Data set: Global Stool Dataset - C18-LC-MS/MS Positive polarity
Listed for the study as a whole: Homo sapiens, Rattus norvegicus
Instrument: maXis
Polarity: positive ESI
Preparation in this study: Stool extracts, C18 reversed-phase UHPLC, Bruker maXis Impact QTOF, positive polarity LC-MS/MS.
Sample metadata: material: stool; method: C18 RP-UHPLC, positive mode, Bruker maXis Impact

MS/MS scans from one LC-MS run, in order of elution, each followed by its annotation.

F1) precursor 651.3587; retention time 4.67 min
597.324 <11>
567.316 <17>
518.286 <11> [C27H40N3O7+]
501.278 <12> [C24H41N2O9+]
500.274 <17> [C27H38N3O6+]
482.267 <30> [C29H38O6+•]
452.253 <20>
411.179 <9>
406.200 <11>
405.201 <20> [C21H29N2O6+]
388.193 <20> [C13H30N3O10+]
387.190 <37> [C21H27N2O5+]
377.207 <28> [C20H29N2O5+]
370.184 <16> [C18H28NO7+]
369.179 <32> [C21H25N2O4+]
363.163 <19>
360.200 <18>
359.196 <100> [C20H27N2O4+]
351.170 <10> [C21H23N2O3+]
342.189 <26>
341.186 <71> [C20H25N2O3+]
340.170 <10>
339.169 <56> [C20H23N2O3+]
312.175 <16>
311.175 <35> [C19H23N2O2+]
282.132 <42>
264.123 <57> [C14H18NO4+]
261.155 <25> [C10H21N4O4+]
246.110 <10>
233.164 <13> [C14H21N2O+]
230.135 <14>
229.155 <43> [C11H21N2O3+]
228.097 <9> [C9H14N3O4+]
212.128 <26> [C11H18NO3+]
129.102 <13> [C6H13N2O+]
116.071 <20>
What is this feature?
C32H51N4O10+; most likely C32H50N4O10 as [M+H]+. No structure assigned. Likely class: Carboxylic acids and derivatives.
Possible structures for C32H50N4O10 [M+H]+ (probability): 0.18 CC(C)CC(NC(=O)C(Cc1ccccc1)NCC(=O)C(O)C(O)C(O)CO)C(=O)NC(CC(C)C)C(=O)N1CCCC1C(=O)O (in silico); 0.82 none of these

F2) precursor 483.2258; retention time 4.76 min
483.227 <13> [C23H28FN8O3+ (precursor)]
481.208 <3>
464.185 <4>
447.249 <3>
446.168 <4>
439.283 <4>
438.293 <10>
433.211 <3>
426.165 <4> [C20H21FN7O3+]
425.167 <19>
424.173 <12>
423.171 <36> [C22H22FN5O3+•]
388.198 <5>
387.194 <14>
375.165 <5> [C19H19N8O+]
357.236 <3>
317.111 <4> [C12H13N8O3+]
302.135 <3>
299.098 <3>
297.182 <7>
206.082 <3>
187.072 <3>
185.172 <15>
184.168 <100> [C11H22NO+]
184.136 <3>
183.155 <7>
182.153 <36>
180.100 <6>
164.066 <3>
156.076 <5> [C6H10N3O2+]
130.063 <3>
126.128 <11> [C8H16N+]
125.115 <5>
124.112 <21> [C8H14N+]
120.083 <3>
110.071 <6>
What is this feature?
Ion C23H28FN8O3+; neutral C23H27FN8O3, RDBE 14; structure open.

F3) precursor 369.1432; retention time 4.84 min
367.198 <8>
353.165 <5>
346.155 <5>
334.131 <5>
324.161 <6>
308.099 <6>
294.136 <5>
293.092 <5> [C17H13N2O3+]
221.115 <5>
217.116 <6>
205.098 <9>
204.097 <6>
201.128 <5> [C14H17O+]
192.100 <5>
189.073 <10>
188.070 <100> [C11H10NO2+]
187.111 <5> [C13H15O+]
180.100 <6>
170.061 <8>
166.085 <8> [C9H12NO2+]
163.072 <5>
160.092 <5>
159.091 <47> [C10H11N2+]
148.114 <5>
148.034 <5>
147.115 <6>
147.064 <9>
146.060 <45> [C9H8NO+]
145.083 <6>
144.081 <10> [C10H10N+]
137.057 <10>
132.081 <14> [C9H10N+]
132.061 <7>
130.064 <9> [C9H8N+]
123.044 <23> [C7H7O2+]
112.112 <6> [C7H14N+]
What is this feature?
C20H21N2O5+; most likely C20H20N2O5 as [M+H]+. No structure assigned. Likely class: Carboxylic acids and derivatives.
Possible structures for C20H20N2O5 [M+H]+ (probability): 0.20 O=C(CCc1ccc(O)c(O)c1)NC(Cc1c[nH]c2ccccc12)C(=O)O (in silico); 0.80 none of these

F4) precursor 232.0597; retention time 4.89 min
232.060 <22> [C12H10NO4+ (precursor)]
215.051 <23>
214.144 <4>
214.049 <100> [C12H8NO3+]
196.042 <8>
187.057 <7>
186.055 <69> [C11H8NO2+]
185.048 <4>
173.040 <5>
170.059 <6> [C11H8NO+]
169.052 <5>
168.047 <14>
160.038 <9>
159.062 <13>
158.059 <59>
157.052 <13> [C10H7NO+•]
146.061 <4>
144.089 <3>
142.834 <4>
142.063 <7>
141.057 <26> [C10H7N+•]
140.048 <12> [C10H6N+]
133.051 <4>
132.045 <11> [C8H6NO+]
131.067 <9>
131.049 <18> [C9H7O+]
130.065 <82> [C9H8N+]
129.058 <4>
121.027 <29> [C7H5O2+]
119.062 <4>
118.065 <6> [C8H8N+]
103.054 <19> [C8H7+]
102.046 <5>
93.030 <4>
81.013 <4>
61.035 <3>
Best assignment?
C12H10NO4+; most likely C12H9NO4 as [M+H]+. No structure assigned.

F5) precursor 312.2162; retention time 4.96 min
312.216 <65> [C17H30NO4+ (precursor)]
298.077 <8>
266.143 <8>
264.091 <11>
254.148 <20>
253.143 <48> [C14H21O4+]
253.094 <10>
253.062 <11>
252.126 <10>
224.151 <9>
195.079 <13>
193.146 <9>
188.146 <9>
182.099 <8>
179.090 <11>
169.122 <11> [C10H17O2+]
166.049 <13> [C8H8NO3+]
165.017 <17>
163.066 <9>
151.111 <27> [C10H15O+]
148.039 <57> [C8H6NO2+]
145.099 <9>
144.100 <21>
141.073 <9>
140.019 <9>
139.115 <14>
139.056 <8>
137.060 <12> [C8H9O2+]
136.043 <14>
133.102 <8>
123.116 <100> [C9H15+]
123.012 <9>
122.109 <8>
120.048 <10>
105.069 <29> [C8H9+]
95.086 <17> [C7H11+]
Annotation?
Composition C17H30NO4+; not identified further.
